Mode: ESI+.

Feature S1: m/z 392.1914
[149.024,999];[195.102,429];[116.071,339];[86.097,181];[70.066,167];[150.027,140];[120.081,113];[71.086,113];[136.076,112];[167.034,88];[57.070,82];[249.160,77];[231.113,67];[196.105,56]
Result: Ion formula C17H30NO9+; adduct and structure open. Estimated probability 0.98. It comes off at 2.3 min.
Assigned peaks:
- 57.070 C4H9+
- 71.086 C5H11+
- 149.024 C8H5O3+
- 167.034 C8H7O4+
- 195.102 C11H15O3+

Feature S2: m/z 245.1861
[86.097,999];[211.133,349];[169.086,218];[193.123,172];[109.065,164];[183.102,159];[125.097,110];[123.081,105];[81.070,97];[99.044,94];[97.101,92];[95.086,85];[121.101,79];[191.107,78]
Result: Ion C12H25N2O3+, likely [M+H]+ of C12H24N2O3; structure open. Class: Carboxylic acids and derivatives. Estimated probability 0.96. It comes off at 2.9 min.
Assigned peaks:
- 81.070 C6H9+
- 86.097 C5H12N+
- 95.086 C7H11+
- 97.101 C7H13+
- 99.044 C5H7O2+
- 109.065 C7H9O+
- 121.101 C9H13+
- 123.081 C8H11O+
- 125.097 C8H13O+
Candidates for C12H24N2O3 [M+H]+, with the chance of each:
- Leucylleucine, CC(C)CC(N)C(=O)NC(CC(C)C)C(=O)O (0.08)
- H-Leu-Ile-OH, CCC(C)C(NC(=O)C(N)CC(C)C)C(=O)O (0.07)
- Isoleucylisoleucine, CCC(C)C(N)C(=O)NC(C(=O)O)C(C)CC (0.04)
- other (0.81)

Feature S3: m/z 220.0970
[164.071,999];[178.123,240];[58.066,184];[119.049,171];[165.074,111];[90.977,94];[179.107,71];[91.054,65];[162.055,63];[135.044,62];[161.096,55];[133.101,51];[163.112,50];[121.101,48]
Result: Ion formula C12H14NO3+; adduct and structure open. Estimated probability 0.91. It comes off at 2.8 min.
Assigned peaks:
- 58.066 C3H8N+
- 91.054 C7H7+
- 119.049 C8H7O+
- 121.101 C9H13+
- 133.101 C10H13+
- 135.044 C8H7O2+
- 161.096 C11H13O+
- 162.055 C9H8NO2+
- 164.071 C9H10NO2+

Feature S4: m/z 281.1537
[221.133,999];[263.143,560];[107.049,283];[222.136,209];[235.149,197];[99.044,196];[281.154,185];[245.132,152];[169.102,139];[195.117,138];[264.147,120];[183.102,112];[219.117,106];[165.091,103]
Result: Ion formula C19H21O2+; adduct and structure open. Estimated probability 1.00. It comes off at 3.0 min.
Assigned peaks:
- 99.044 C5H7O2+
- 107.049 C7H7O+
- 165.091 C10H13O2+
- 169.102 C13H13+
- 195.117 C15H15+
- 219.117 C17H15+
- 221.133 C17H17+
- 235.149 C18H19+
- 245.132 C19H17+
- 263.143 C19H19O+
- 281.154 precursor

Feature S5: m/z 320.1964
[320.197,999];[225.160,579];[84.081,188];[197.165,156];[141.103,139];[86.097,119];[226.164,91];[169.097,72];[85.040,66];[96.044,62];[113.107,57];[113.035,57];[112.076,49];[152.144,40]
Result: Ion formula C17H26N3O3+; adduct and structure open. Estimated probability 0.95. It comes off at 2.0 min.
Assigned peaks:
- 84.081 C5H10N+
- 85.040 C3H5N2O+
- 86.097 C5H12N+
- 96.044 C5H6NO+
- 112.076 C6H10NO+
- 113.035 C4H5N2O2+
- 113.107 C6H13N2+
- 141.103 C7H13N2O+
- 152.144 C10H18N+
- 169.097 C8H13N2O2+
- 197.165 C11H21N2O+
- 225.160 C12H21N2O2+
- 320.197 precursor

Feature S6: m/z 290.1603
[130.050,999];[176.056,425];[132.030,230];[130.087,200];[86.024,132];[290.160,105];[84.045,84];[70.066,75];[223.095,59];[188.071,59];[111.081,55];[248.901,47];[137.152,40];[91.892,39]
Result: Ion C13H24NO6+, likely [M+H]+ of C13H23NO6; structure open. Estimated probability 0.91. It comes off at 1.9 min.
Assigned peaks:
- 70.066 C4H8N+
- 84.045 C4H6NO+
- 86.024 C3H4NO2+
- 111.081 C7H11O+
- 130.050 C5H8NO3+
- 130.087 C6H12NO2+
- 132.030 C4H6NO4+
- 176.056 C6H10NO5+
- 188.071 C11H10NO2+
- 290.160 precursor
Candidates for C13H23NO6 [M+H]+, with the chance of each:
- 2-(3-hydroxyoctanoylamino)pentanedioic acid, CCCCCC(O)CC(=O)NC(CCC(=O)O)C(=O)O (in silico) (0.13)
- O=C(O)CCC(NC(=O)CCCCCCCO)C(=O)O (in silico) (0.06)
- other (0.81)

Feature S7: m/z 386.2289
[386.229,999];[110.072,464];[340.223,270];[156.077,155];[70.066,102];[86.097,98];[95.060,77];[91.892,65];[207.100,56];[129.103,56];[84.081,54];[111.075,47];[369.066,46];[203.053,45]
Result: Tentative composition C18H32N3O6+. Estimated probability 0.74. It comes off at 2.0 min.
Assigned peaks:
- 70.066 C4H8N+
- 84.081 C5H10N+
- 86.097 C5H12N+
- 95.060 C5H7N2+
- 110.072 C5H8N3+
- 129.103 C6H13N2O+
- 156.077 C6H10N3O2+
- 207.100 C10H13N3O2+•
- 340.223 C17H30N3O4+
- 386.229 precursor

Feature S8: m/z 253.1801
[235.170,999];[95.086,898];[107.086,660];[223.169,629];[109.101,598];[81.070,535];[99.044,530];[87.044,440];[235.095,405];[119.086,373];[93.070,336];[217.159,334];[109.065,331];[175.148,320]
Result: Ion C15H25O3+, likely [M+H]+ of C15H24O3; structure open. Estimated probability 0.83. It comes off at 2.5 min.
Assigned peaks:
- 81.070 C6H9+
- 87.044 C4H7O2+
- 93.070 C7H9+
- 95.086 C7H11+
- 99.044 C5H7O2+
- 107.086 C8H11+
- 109.065 C7H9O+
- 109.101 C8H13+
- 119.086 C9H11+
- 175.148 C13H19+
- 217.159 C15H21O+
- 223.169 C14H23O2+
- 235.170 C15H23O2+

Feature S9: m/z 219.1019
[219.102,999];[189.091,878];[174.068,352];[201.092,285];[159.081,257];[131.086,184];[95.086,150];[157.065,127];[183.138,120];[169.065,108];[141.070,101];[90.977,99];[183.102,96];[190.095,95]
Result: Ion formula C13H15O3+; adduct and structure open. Estimated probability 1.00. It comes off at 2.9 min.
Assigned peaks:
- 95.086 C7H11+
- 131.086 C10H11+
- 141.070 C11H9+
- 157.065 C11H9O+
- 159.081 C11H11O+
- 169.065 C12H9O+
- 174.068 C11H10O2+•
- 189.091 C12H13O2+
- 201.092 C13H13O2+
- 219.102 precursor

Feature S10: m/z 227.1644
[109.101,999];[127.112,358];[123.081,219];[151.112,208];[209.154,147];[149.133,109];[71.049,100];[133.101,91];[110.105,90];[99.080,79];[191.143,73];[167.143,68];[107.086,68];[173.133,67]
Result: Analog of 6-[(2Z)-pent-2-en-1-yl]oxan-2-one (CCC=CCC1CCCC(=O)O1); mass difference +58.0419, +C3H6O. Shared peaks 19, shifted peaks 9. Ion C13H23O3+, neutral C13H22O3. The link is tentative. It comes off at 2.9 min.
Assigned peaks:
- 71.049 C4H7O+
- 107.086 C8H11+
- 109.101 C8H13+
- 123.081 C8H11O+
- 127.112 C8H15O+
- 133.101 C10H13+
- 151.112 C10H15O+
- 167.143 C11H19O+
- 191.143 C13H19O+
- 209.154 C13H21O2+

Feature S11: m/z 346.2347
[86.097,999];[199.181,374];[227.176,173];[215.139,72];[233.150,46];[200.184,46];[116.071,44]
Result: Ion C16H32N3O5+, likely [M+H]+ of C16H31N3O5; structure open. Estimated probability 0.98. It comes off at 1.8 min.
Assigned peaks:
- 86.097 C5H12N+
- 116.071 C5H10NO2+
- 199.181 C11H23N2O+
- 215.139 C10H19N2O3+
- 227.176 C12H23N2O2+
- 233.150 C10H21N2O4+

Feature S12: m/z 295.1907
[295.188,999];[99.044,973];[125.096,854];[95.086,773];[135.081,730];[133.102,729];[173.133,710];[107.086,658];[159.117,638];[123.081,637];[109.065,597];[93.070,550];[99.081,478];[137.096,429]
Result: No annotation. It comes off at 3.1 min.

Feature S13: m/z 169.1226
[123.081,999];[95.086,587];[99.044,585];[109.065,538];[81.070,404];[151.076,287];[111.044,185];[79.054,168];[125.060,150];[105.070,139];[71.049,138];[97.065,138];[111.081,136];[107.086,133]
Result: Ion C10H17O2+, likely [M+H]+ of C10H16O2; structure open. Estimated probability 0.93. It comes off at 2.3 min.
Assigned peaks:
- 71.049 C4H7O+
- 79.054 C6H7+
- 81.070 C6H9+
- 95.086 C7H11+
- 97.065 C6H9O+
- 99.044 C5H7O2+
- 105.070 C8H9+
- 107.086 C8H11+
- 109.065 C7H9O+
- 111.044 C6H7O2+
- 111.081 C7H11O+
- 123.081 C8H11O+
- 125.060 C7H9O2+

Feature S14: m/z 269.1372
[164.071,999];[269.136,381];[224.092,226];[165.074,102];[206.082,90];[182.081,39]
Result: Not annotated. It comes off at 2.4 min.

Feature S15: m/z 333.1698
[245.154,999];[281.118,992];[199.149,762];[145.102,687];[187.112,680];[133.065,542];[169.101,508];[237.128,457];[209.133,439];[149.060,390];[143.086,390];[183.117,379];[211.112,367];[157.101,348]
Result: Tentative composition C19H25O5+. Estimated probability 0.72. It comes off at 3.1 min.
Assigned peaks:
- 133.065 C9H9O+
- 143.086 C11H11+
- 145.102 C11H13+
- 149.060 C9H9O2+
- 157.101 C12H13+
- 169.101 C13H13+
- 183.117 C14H15+
- 187.112 C13H15O+
- 199.149 C15H19+
- 209.133 C16H17+
- 211.112 C15H15O+
- 237.128 C17H17O+
- 245.154 C16H21O2+
- 281.118 C18H17O3+

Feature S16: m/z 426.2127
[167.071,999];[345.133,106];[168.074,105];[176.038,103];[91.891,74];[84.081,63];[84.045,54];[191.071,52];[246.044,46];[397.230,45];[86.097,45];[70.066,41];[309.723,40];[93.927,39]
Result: Ion C21H32NO8+, likely [M+NH4]+ of C21H28O8; structure open. Estimated probability 0.91. It comes off at 2.0 min.
Assigned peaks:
- 167.071 C9H11O3+
- 191.071 C11H11O3+
- 345.133 C19H21O6+

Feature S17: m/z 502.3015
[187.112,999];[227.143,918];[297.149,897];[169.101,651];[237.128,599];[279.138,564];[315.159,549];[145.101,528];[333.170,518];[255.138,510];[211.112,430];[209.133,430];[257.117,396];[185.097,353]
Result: Ion C25H44NO9+, likely [M+NH4]+ of C25H40O9; structure open. Estimated probability 0.95. It comes off at 3.1 min.
Assigned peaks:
- 145.101 C11H13+
- 169.101 C13H13+
- 185.097 C13H13O+
- 187.112 C13H15O+
- 209.133 C16H17+
- 211.112 C15H15O+
- 227.143 C16H19O+
- 237.128 C17H17O+
- 255.138 C17H19O2+
- 257.117 C16H17O3+

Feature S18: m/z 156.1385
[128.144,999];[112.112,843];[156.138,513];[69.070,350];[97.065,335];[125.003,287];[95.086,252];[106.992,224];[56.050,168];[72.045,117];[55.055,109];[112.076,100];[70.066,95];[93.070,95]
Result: Ion formula C9H18NO+; adduct and structure open. Estimated probability 0.98. It comes off at 2.1 min.
Assigned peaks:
- 55.055 C4H7+
- 56.050 C3H6N+
- 69.070 C5H9+
- 70.066 C4H8N+
- 72.045 C3H6NO+
- 93.070 C7H9+
- 95.086 C7H11+
- 97.065 C6H9O+
- 112.076 C6H10NO+
- 112.112 C7H14N+
- 128.144 C8H18N+
- 156.138 precursor

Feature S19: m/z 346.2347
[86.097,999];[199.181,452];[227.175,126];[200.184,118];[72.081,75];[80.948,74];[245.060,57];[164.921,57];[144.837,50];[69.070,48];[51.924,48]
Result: Ion C16H32N3O5+, likely [M+H]+ of C16H31N3O5; structure open. Class: Polypeptides. Estimated probability 0.96. It comes off at 1.4 min.
Assigned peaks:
- 69.070 C5H9+
- 72.081 C4H10N+
- 86.097 C5H12N+
- 199.181 C11H23N2O+
- 227.175 C12H23N2O2+

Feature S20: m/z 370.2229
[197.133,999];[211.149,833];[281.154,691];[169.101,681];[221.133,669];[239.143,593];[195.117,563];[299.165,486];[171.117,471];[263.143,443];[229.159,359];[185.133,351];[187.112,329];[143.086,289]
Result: Ion C19H32NO6+, likely [M+NH4]+ of C19H28O6; structure open. Estimated probability 0.93. It comes off at 3.1 min.
Assigned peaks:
- 143.086 C11H11+
- 169.101 C13H13+
- 171.117 C13H15+
- 185.133 C14H17+
- 187.112 C13H15O+
- 195.117 C15H15+
- 197.133 C15H17+
- 211.149 C16H19+
- 221.133 C17H17+
- 229.159 C16H21O+
- 239.143 C17H19O+
- 281.154 C19H21O2+
- 299.165 C19H23O3+

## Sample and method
Organism: Homo sapiens
MS platform: Q Exactive
Study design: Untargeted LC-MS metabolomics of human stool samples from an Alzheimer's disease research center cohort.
Material: stool
Dataset: U19 Stanford ADRC Samples
Tags: metabolomics, stool samples
